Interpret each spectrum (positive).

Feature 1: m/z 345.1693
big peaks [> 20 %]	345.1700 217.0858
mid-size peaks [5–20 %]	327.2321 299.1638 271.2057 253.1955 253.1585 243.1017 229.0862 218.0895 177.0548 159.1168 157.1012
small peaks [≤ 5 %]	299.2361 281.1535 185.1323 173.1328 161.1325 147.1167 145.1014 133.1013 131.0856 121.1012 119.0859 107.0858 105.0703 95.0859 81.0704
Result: Ion formula C20H25O5+; adduct and structure open. Elutes at 4.6 min.
Peaks:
157.1012 = C12H13+
159.1168 = C12H15+
177.0548 = C10H9O3+
217.0858 = C13H13O3+
229.0862 = C14H13O3+
243.1017 = C15H15O3+
253.1585 = C18H21O+ (loss of C2H4O4)
299.1638 = C19H23O3+ (loss of CH2O2)
345.1700 = C20H25O5+ (precursor)

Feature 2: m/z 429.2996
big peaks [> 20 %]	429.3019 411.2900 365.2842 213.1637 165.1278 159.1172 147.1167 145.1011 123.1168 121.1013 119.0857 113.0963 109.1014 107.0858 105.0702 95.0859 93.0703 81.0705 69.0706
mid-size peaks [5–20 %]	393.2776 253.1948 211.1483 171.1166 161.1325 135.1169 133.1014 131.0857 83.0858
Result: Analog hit: Gitoxigenin | CC12CCC(O)CC1CCC1C2CCC2(C)C(C3=CC(=O)OC3)C(O)CC12O | [M+H-H2O]+ | delta +56.0626 | +C4H8. Ion formula C27H41O4+. Treat the relationship as a lead only. Elutes at 4.7 min.
Peaks:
81.0705 = C6H9+
93.0703 = C7H9+
95.0859 = C7H11+
105.0702 = C8H9+
107.0858 = C8H11+
109.1014 = C8H13+
119.0857 = C9H11+
121.1013 = C9H13+
123.1168 = C9H15+
131.0857 = C10H11+
133.1014 = C10H13+
135.1169 = C10H15+
145.1011 = C11H13+
147.1167 = C11H15+
159.1172 = C12H15+
161.1325 = C12H17+
171.1166 = C13H15+
211.1483 = C16H19+
213.1637 = C16H21+
253.1948 = C19H25+
365.2842 = C26H37O+ (loss of CH2O2 + H2O)
411.2900 = C27H39O3+ (loss of H2O)
429.3019 = C27H41O4+ (precursor)

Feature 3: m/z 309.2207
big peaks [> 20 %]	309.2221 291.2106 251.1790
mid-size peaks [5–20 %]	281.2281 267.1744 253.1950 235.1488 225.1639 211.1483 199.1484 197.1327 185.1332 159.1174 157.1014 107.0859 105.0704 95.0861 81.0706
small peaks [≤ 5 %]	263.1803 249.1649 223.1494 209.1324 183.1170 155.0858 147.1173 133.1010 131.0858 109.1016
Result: Ion formula C22H29O+; adduct and structure open. Elutes at 4.7 min.
Peaks:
81.0706 = C6H9+
95.0861 = C7H11+
105.0704 = C8H9+
107.0859 = C8H11+
109.1016 = C8H13+
131.0858 = C10H11+
133.1010 = C10H13+
147.1173 = C11H15+
155.0858 = C12H11+
157.1014 = C12H13+
159.1174 = C12H15+
183.1170 = C14H15+
185.1332 = C14H17+
197.1327 = C15H17+
199.1484 = C15H19+
209.1324 = C16H17+
211.1483 = C16H19+ (loss of C6H10O)
223.1494 = C17H19+ (loss of C5H10O)
225.1639 = C17H21+ (loss of C5H8O)
235.1488 = C18H19+ (loss of C4H10O)
249.1649 = C19H21+ (loss of C3H8O)
251.1790 = C19H23+ (loss of C3H6O)
253.1950 = C19H25+ (loss of C3H4O)
263.1803 = C20H23+ (loss of C2H6O)
267.1744 = C19H23O+ (loss of C3H6)
291.2106 = C22H27+ (loss of H2O)
309.2221 = C22H29O+ (precursor)

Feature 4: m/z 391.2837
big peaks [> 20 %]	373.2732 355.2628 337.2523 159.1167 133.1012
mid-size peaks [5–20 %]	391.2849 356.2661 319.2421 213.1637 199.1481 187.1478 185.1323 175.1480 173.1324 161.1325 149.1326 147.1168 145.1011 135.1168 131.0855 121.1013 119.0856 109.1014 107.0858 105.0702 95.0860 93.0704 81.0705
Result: C24H39O4+; most likely C24H38O4 as [M+H]+. No structure assigned. Likely class: Steroids and steroid derivatives. Elutes at 4.7 min.
Structure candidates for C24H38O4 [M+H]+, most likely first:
CC(CCC(=O)O)C1CCC2C3CC(=O)C4CC(O)CCC4(C)C3CCC12C (0.09)
3beta,7beta-Dihydroxychol-5-en-24-oic Acid, CC(CCC(=O)O)C1CCC2C3C(O)C=C4CC(O)CCC4(C)C3CCC12C (0.05)
not listed (0.86)
Peaks:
81.0705 = C6H9+
93.0704 = C7H9+
95.0860 = C7H11+
105.0702 = C8H9+
107.0858 = C8H11+
109.1014 = C8H13+
119.0856 = C9H11+
121.1013 = C9H13+
131.0855 = C10H11+
133.1012 = C10H13+
135.1168 = C10H15+
145.1011 = C11H13+
147.1168 = C11H15+
149.1326 = C11H17+
159.1167 = C12H15+
161.1325 = C12H17+
173.1324 = C13H17+
175.1480 = C13H19+
185.1323 = C14H17+
187.1478 = C14H19+
199.1481 = C15H19+
213.1637 = C16H21+
319.2421 = C24H31+ (loss of H8O4)
337.2523 = C24H33O+ (loss of 3 H2O)
355.2628 = C24H35O2+ (loss of 2 H2O)
373.2732 = C24H37O3+ (loss of H2O)
391.2849 = C24H39O4+ (precursor)

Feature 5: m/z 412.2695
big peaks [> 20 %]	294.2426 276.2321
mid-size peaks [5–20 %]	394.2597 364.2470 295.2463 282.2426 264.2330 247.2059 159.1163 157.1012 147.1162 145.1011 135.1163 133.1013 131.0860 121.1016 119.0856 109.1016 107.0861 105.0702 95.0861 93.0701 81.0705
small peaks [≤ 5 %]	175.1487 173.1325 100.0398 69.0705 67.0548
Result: Ion formula C22H38NO6+; adduct and structure open. Elutes at 4.8 min.
Peaks:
67.0548 = C5H7+
69.0705 = C5H9+
81.0705 = C6H9+
93.0701 = C7H9+
95.0861 = C7H11+
100.0398 = C4H6NO2+
105.0702 = C8H9+
107.0861 = C8H11+
109.1016 = C8H13+
119.0856 = C9H11+
121.1016 = C9H13+
131.0860 = C10H11+
133.1013 = C10H13+
135.1163 = C10H15+
145.1011 = C11H13+
147.1162 = C11H15+
157.1012 = C12H13+
159.1163 = C12H15+
173.1325 = C13H17+
175.1487 = C13H19+
247.2059 = C17H27O+
264.2330 = C17H30NO+
276.2321 = C18H30NO+
282.2426 = C17H32NO2+
294.2426 = C18H32NO2+
394.2597 = C22H36NO5+ (loss of H2O)

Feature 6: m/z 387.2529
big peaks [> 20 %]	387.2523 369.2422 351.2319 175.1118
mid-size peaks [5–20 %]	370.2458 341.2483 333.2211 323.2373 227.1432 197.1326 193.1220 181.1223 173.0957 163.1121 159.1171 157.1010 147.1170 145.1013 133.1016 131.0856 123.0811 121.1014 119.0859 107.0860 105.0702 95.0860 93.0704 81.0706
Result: Level 3: related to the [M+H-2H2O]+ ion of Muricholic acid, CC(CCC(=O)O)C1CCC2C3C(O)C(O)C4CC(O)CCC4(C)C3CCC12C, with +O -H2 (+13.9793 Da). Ion formula C24H35O4+. Likely change: CH2 oxidized to a carbonyl. The formula is firmer than the structure. Elutes at 4.9 min.
Peaks:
81.0706 = C6H9+
93.0704 = C7H9+
95.0860 = C7H11+
105.0702 = C8H9+
107.0860 = C8H11+
119.0859 = C9H11+
121.1014 = C9H13+
123.0811 = C8H11O+
131.0856 = C10H11+
133.1016 = C10H13+
145.1013 = C11H13+
147.1170 = C11H15+
157.1010 = C12H13+
159.1171 = C12H15+
163.1121 = C11H15O+
173.0957 = C12H13O+
175.1118 = C12H15O+
181.1223 = C11H17O2+
193.1220 = C12H17O2+
227.1432 = C16H19O+
333.2211 = C24H29O+ (loss of 3 H2O)
351.2319 = C24H31O2+ (loss of 2 H2O)
369.2422 = C24H33O3+ (loss of H2O)
387.2523 = C24H35O4+ (precursor)

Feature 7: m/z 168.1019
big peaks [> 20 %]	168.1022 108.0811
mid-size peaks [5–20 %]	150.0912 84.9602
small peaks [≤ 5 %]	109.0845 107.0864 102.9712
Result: C9H14NO2+; most likely C9H13NO2 as [M+H]+. No structure assigned. Elutes at 4.9 min.
Peaks:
108.0811 = C7H10N+ (loss of C2H4O2)
150.0912 = C9H12NO+ (loss of H2O)
168.1022 = C9H14NO2+ (precursor)

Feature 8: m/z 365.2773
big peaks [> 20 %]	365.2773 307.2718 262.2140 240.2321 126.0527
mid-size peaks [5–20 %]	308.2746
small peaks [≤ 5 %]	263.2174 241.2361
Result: Lauramidopropyl betaine, CCCCCCCCCCCC(=O)NCCC[N+](C)(C)CC(=O)[O-] or a close isomer (C19H38N2O3, [M+Na]+). Likely class: Carboxylic acids and derivatives. Elutes at 4.9 min.
Structure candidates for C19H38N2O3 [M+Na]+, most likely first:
Lauramidopropyl betaine, CCCCCCCCCCCC(=O)NCCC[N+](C)(C)CC(=O)[O-] (0.94)
not listed (0.06)
Peaks:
126.0527 = C4H9NNaO2+
240.2321 = C15H30NO+
262.2140 = C15H29NNaO+
307.2718 = C17H36N2NaO+ (loss of C2H2O2)
365.2773 = C19H38N2NaO3+ (precursor)

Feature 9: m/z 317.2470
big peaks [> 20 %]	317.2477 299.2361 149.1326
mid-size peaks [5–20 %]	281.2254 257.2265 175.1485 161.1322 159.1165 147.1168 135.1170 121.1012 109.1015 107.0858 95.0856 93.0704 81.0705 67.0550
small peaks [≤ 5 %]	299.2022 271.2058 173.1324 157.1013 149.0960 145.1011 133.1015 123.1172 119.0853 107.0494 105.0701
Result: Ion formula C21H33O2+; adduct and structure open. Elutes at 4.9 min.
Peaks:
67.0550 = C5H7+
81.0705 = C6H9+
93.0704 = C7H9+
95.0856 = C7H11+
105.0701 = C8H9+
107.0494 = C7H7O+
107.0858 = C8H11+
109.1015 = C8H13+
119.0853 = C9H11+
121.1012 = C9H13+
123.1172 = C9H15+
133.1015 = C10H13+
135.1170 = C10H15+
145.1011 = C11H13+
147.1168 = C11H15+
149.0960 = C10H13O+
149.1326 = C11H17+
157.1013 = C12H13+
159.1165 = C12H15+
161.1322 = C12H17+
173.1324 = C13H17+
175.1485 = C13H19+
257.2265 = C19H29+ (loss of C2H4O2)
271.2058 = C19H27O+ (loss of C2H6O)
317.2477 = C21H33O2+ (precursor)

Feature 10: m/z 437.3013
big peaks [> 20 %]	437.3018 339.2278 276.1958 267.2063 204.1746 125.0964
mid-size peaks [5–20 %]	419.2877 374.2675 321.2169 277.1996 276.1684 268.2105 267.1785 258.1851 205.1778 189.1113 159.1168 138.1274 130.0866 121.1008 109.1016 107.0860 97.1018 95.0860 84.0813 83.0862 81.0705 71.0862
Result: Best ion formula, uncertain: C24H41N2O5+. Elutes at 5.0 min.
Peaks:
71.0862 = C5H11+
81.0705 = C6H9+
83.0862 = C6H11+
84.0813 = C5H10N+
95.0860 = C7H11+
97.1018 = C7H13+
107.0860 = C8H11+
109.1016 = C8H13+
121.1008 = C9H13+
125.0964 = C8H13O+
130.0866 = C6H12NO2+
138.1274 = C9H16N+
159.1168 = C12H15+
204.1746 = C14H22N+
258.1851 = C17H24NO+
267.2063 = C15H27N2O2+
276.1958 = C17H26NO2+
321.2169 = C18H29N2O3+
339.2278 = C18H31N2O4+ (loss of C6H10O)
437.3018 = C24H41N2O5+ (precursor)

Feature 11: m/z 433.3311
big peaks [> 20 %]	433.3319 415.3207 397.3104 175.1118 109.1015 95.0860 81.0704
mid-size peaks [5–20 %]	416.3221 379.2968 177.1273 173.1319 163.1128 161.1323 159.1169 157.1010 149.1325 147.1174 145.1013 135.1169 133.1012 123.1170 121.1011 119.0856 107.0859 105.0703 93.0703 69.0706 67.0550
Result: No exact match. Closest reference: cholestan-6-oxo-3,5-diol (LMST01010126), CC(C)CCCC(C)C1CCC2C3CC(=O)C4(O)CC(O)CCC4(C)C3CCC12C ([M+H-H2O]+ 401.3414), shifted by +31.9898 (+O2). Ion formula C27H45O4+. Reads as two more oxygens. The scaffold is a hypothesis. Elutes at 5.0 min.
Peaks:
67.0550 = C5H7+
69.0706 = C5H9+
81.0704 = C6H9+
93.0703 = C7H9+
95.0860 = C7H11+
105.0703 = C8H9+
107.0859 = C8H11+
109.1015 = C8H13+
119.0856 = C9H11+
121.1011 = C9H13+
123.1170 = C9H15+
133.1012 = C10H13+
135.1169 = C10H15+
145.1013 = C11H13+
147.1174 = C11H15+
149.1325 = C11H17+
157.1010 = C12H13+
159.1169 = C12H15+
161.1323 = C12H17+
163.1128 = C11H15O+
173.1319 = C13H17+
175.1118 = C12H15O+
397.3104 = C27H41O2+ (loss of 2 H2O)
415.3207 = C27H43O3+ (loss of H2O)
433.3319 = C27H45O4+ (precursor)

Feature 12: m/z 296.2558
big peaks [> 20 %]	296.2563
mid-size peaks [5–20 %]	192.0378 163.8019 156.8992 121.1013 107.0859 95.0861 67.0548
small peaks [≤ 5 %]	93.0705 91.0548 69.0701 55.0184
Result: Ion formula C16H35NNaO2+; adduct and structure open. Another ion of the same compound would help confirm this. Elutes at 5.0 min.
Peaks:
55.0184 = C3H3O+
67.0548 = C5H7+
69.0701 = C5H9+
93.0705 = C7H9+
95.0861 = C7H11+
107.0859 = C8H11+
121.1013 = C9H13+
296.2563 = C16H35NNaO2+ (precursor)

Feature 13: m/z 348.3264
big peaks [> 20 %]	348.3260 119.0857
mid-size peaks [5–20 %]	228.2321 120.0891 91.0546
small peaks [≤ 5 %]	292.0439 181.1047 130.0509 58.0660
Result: C23H42NO+; most likely C23H42NO as [M]+. No structure assigned. Likely class: Benzene and substituted derivatives. Elutes at 5.0 min.
Structure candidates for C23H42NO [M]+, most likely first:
CCc1ccc(C[N+](C)(C)CCCCCCCCCCCCO)cc1 (in silico) (0.16)
not listed (0.84)
Peaks:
58.0660 = C3H8N+
91.0546 = C7H7+
119.0857 = C9H11+
228.2321 = C14H30NO+
348.3260 = C23H42NO+ (precursor)

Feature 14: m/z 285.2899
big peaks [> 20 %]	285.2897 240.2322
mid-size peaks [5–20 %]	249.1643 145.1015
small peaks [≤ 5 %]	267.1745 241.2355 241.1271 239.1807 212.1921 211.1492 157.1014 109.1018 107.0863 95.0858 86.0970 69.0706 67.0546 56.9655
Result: C17H37N2O+; most likely C17H36N2O as [M+H]+. No structure assigned. Elutes at 5.0 min.
Structure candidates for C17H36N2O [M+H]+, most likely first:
N-[3-(Dimethylamino)propyl]dodecanamide, CCCCCCCCCCCC(=O)NCCCN(C)C (0.07)
N-[2-(dimethylamino)ethyl]tridecanamide, CCCCCCCCCCCCC(=O)NCCN(C)C (0.03)
not listed (0.90)
Peaks:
95.0858 = C7H11+
109.1018 = C8H13+
240.2322 = C15H30NO+ (loss of C2H7N)
285.2897 = C17H37N2O+ (precursor)

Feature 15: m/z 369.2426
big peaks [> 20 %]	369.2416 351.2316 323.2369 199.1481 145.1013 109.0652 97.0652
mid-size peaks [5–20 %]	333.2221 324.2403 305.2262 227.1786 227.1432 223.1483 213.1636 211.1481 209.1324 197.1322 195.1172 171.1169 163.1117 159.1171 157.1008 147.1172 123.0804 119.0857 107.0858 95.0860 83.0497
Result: Ion formula C24H33O3+; adduct and structure open. Likely class: Steroids and steroid derivatives. Elutes at 5.1 min.
Structure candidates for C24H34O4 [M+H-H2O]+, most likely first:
3,12-Dioxochol-4-en-24-oic Acid, CC(CCC(=O)O)C1CCC2C3CCC4=CC(=O)CCC4(C)C3CC(=O)C12C (0.17)
not listed (0.83)
Peaks:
83.0497 = C5H7O+
95.0860 = C7H11+
97.0652 = C6H9O+
107.0858 = C8H11+
109.0652 = C7H9O+
119.0857 = C9H11+
123.0804 = C8H11O+
145.1013 = C11H13+
147.1172 = C11H15+
157.1008 = C12H13+
159.1171 = C12H15+
163.1117 = C11H15O+
171.1169 = C13H15+
195.1172 = C15H15+
197.1322 = C15H17+
199.1481 = C15H19+
209.1324 = C16H17+
211.1481 = C16H19+
213.1636 = C16H21+
223.1483 = C17H19+
227.1432 = C16H19O+
305.2262 = C23H29+ (loss of CH2O2 + H2O)
323.2369 = C23H31O+ (loss of CH2O2)
333.2221 = C24H29O+ (loss of 2 H2O)
351.2316 = C24H31O2+ (loss of H2O)
369.2416 = C24H33O3+ (precursor)

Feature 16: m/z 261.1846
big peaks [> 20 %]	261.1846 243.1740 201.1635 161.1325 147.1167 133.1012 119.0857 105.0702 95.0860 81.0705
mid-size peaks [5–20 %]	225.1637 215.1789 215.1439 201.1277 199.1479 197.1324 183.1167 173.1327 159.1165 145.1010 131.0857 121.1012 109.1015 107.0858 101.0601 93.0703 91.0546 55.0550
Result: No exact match. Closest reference: Walleminone, C=C1CC(O)C(O)C(C)C(=O)CC2C1CC2(C)C ([M+H-H2O]+ 235.1693), shifted by +26.0157 (+C2H2). Ion formula C17H25O2+. Probably C2H2 more (two carbons and a double bond); the site is not known. The link is tentative. Elutes at 5.1 min.
Peaks:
81.0705 = C6H9+
91.0546 = C7H7+
93.0703 = C7H9+
95.0860 = C7H11+
105.0702 = C8H9+
107.0858 = C8H11+
109.1015 = C8H13+
119.0857 = C9H11+
121.1012 = C9H13+
131.0857 = C10H11+
133.1012 = C10H13+
145.1010 = C11H13+
147.1167 = C11H15+
159.1165 = C12H15+
161.1325 = C12H17+
173.1327 = C13H17+ (loss of C4H8O2)
183.1167 = C14H15+ (loss of C3H10O2)
197.1324 = C15H17+ (loss of C2H8O2)
199.1479 = C15H19+ (loss of C2H6O2)
201.1277 = C14H17O+ (loss of C3H8O)
201.1635 = C15H21+ (loss of C2H4O2)
215.1789 = C16H23+ (loss of CH2O2)
225.1637 = C17H21+ (loss of 2 H2O)
243.1740 = C17H23O+ (loss of H2O)
261.1846 = C17H25O2+ (precursor)

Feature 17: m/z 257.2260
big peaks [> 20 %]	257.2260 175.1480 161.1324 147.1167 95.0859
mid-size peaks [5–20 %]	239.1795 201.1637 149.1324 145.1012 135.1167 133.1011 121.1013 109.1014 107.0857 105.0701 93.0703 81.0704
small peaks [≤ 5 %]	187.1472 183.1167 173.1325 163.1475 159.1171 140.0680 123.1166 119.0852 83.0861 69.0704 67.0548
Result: Ion formula C19H29+; adduct and structure open. Likely class: Steroids and steroid derivatives. Elutes at 5.1 min.
Structure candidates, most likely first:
Androstane-3,17-diol, CC12CCC3C(CCC4CC(O)CCC43C)C1CCC2O as [M+H-2H2O]+ (0.17)
CC12CCCC1C1CC=C3CC(O)CCC3(C)C1CC2 as [M+H-H2O]+ (0.09)
CC12CCCC=C1CCC1C2CCC2(C)C(O)CCC12 as [M+H-H2O]+ (0.09)
not listed (0.65)
Peaks:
67.0548 = C5H7+
69.0704 = C5H9+
81.0704 = C6H9+
83.0861 = C6H11+
93.0703 = C7H9+
95.0859 = C7H11+
105.0701 = C8H9+
107.0857 = C8H11+
109.1014 = C8H13+
119.0852 = C9H11+
121.1013 = C9H13+
123.1166 = C9H15+
133.1011 = C10H13+
135.1167 = C10H15+
145.1012 = C11H13+
147.1167 = C11H15+
149.1324 = C11H17+
159.1171 = C12H15+ (loss of C7H14)
161.1324 = C12H17+ (loss of C7H12)
163.1475 = C12H19+ (loss of C7H10)
173.1325 = C13H17+ (loss of C6H12)
175.1480 = C13H19+ (loss of C6H10)
201.1637 = C15H21+ (loss of C4H8)
257.2260 = C19H29+ (precursor)

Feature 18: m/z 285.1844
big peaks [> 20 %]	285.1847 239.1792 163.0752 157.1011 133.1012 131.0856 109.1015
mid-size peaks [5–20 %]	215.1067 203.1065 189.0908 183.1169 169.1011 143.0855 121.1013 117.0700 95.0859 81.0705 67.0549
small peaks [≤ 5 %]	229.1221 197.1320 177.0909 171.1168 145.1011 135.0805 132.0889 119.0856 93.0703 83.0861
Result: Ion formula C19H25O2+; adduct and structure open. Elutes at 5.2 min.
Peaks:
67.0549 = C5H7+
81.0705 = C6H9+
93.0703 = C7H9+
95.0859 = C7H11+
109.1015 = C8H13+
117.0700 = C9H9+
121.1013 = C9H13+
131.0856 = C10H11+
133.1012 = C10H13+
143.0855 = C11H11+
145.1011 = C11H13+
157.1011 = C12H13+
163.0752 = C10H11O2+
169.1011 = C13H13+
183.1169 = C14H15+
189.0908 = C12H13O2+ (loss of C7H12)
203.1065 = C13H15O2+ (loss of C6H10)
215.1067 = C14H15O2+ (loss of C5H10)
229.1221 = C15H17O2+ (loss of C4H8)
239.1792 = C18H23+ (loss of CH2O2)
285.1847 = C19H25O2+ (precursor)

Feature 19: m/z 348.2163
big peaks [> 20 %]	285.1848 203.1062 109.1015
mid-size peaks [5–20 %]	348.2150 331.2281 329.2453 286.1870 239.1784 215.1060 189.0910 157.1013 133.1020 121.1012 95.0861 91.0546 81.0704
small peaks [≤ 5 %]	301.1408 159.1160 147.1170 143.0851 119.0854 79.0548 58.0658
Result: C20H30NO4+; most likely C20H26O4 as [M+NH4]+. No structure assigned. Likely class: Prenol lipids. Elutes at 5.2 min.
Structure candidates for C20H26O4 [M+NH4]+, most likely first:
CC(C(=O)O)c1ccc2c(c1)CCC1C(C)(C(=O)O)CCCC21C (0.36)
not listed (0.64)
Peaks:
79.0548 = C6H7+
81.0704 = C6H9+
91.0546 = C7H7+
95.0861 = C7H11+
109.1015 = C8H13+
119.0854 = C9H11+
121.1012 = C9H13+
133.1020 = C10H13+
143.0851 = C11H11+
147.1170 = C11H15+
157.1013 = C12H13+
189.0910 = C12H13O2+
203.1062 = C13H15O2+
215.1060 = C14H15O2+
285.1848 = C19H25O2+ (loss of CH5NO2)
348.2150 = C20H30NO4+ (precursor)

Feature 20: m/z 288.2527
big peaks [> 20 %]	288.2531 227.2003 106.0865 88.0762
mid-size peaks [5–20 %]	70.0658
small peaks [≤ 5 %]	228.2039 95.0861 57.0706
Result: [M+H]+ of Lauryl diethanolamide (C16H33NO3); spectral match. OCCN(CCO)C(=O)CCCCCCCCCCC The spectrum does not place double bonds or branches. (Lipids and lipid-like molecules / Fatty Acyls). Elutes at 5.2 min.
Peaks:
70.0658 = C4H8N+
88.0762 = C4H10NO+
95.0861 = C7H11+
106.0865 = C4H12NO2+
227.2003 = C14H27O2+ (loss of C2H7NO)
288.2531 = C16H34NO3+ (precursor)

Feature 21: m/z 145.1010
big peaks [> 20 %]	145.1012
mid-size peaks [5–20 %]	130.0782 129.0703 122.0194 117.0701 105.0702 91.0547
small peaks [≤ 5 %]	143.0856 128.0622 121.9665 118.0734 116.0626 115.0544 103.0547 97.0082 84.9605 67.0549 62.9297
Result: Ion formula C11H13+; adduct and structure open. Elutes at 5.2 min.
Peaks:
67.0549 = C5H7+ (loss of C6H6)
91.0547 = C7H7+ (loss of C4H6)
103.0547 = C8H7+ (loss of C3H6)
105.0702 = C8H9+ (loss of C3H4)
115.0544 = C9H7+ (loss of C2H6)
117.0701 = C9H9+ (loss of C2H4)
129.0703 = C10H9+ (loss of CH4)
130.0782 = C10H10+•
145.1012 = C11H13+ (precursor)

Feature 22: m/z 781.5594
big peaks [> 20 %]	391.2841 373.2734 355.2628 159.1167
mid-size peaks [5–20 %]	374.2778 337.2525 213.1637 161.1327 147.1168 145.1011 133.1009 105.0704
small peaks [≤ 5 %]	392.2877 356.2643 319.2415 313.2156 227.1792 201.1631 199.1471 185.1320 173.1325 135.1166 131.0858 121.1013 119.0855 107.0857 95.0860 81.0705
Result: Ion formula C48H77O8+; adduct and structure open. Likely class: Steroids and steroid derivatives. Elutes at 5.2 min.
Peaks:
105.0704 = C8H9+
133.1009 = C10H13+
145.1011 = C11H13+
147.1168 = C11H15+
159.1167 = C12H15+
161.1327 = C12H17+
173.1325 = C13H17+
213.1637 = C16H21+
337.2525 = C24H33O+
355.2628 = C24H35O2+
373.2734 = C24H37O3+
391.2841 = C24H39O4+

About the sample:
Organism or sample type: Rattus norvegicus
MS platform: Q Exactive
Latitude and longitude as deposited: 42.06 N, 87.67 W
Method: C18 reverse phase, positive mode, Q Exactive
Sleep: ad libitum
Material: feces
Time: time point 3
Treatment: prebiotic diet (GOS and polydextrose)
Strain: Sprague Dawley
Extract: methanol-water methanol-water (1:1)
Dataset: ONR Primary - Stool and Plasma
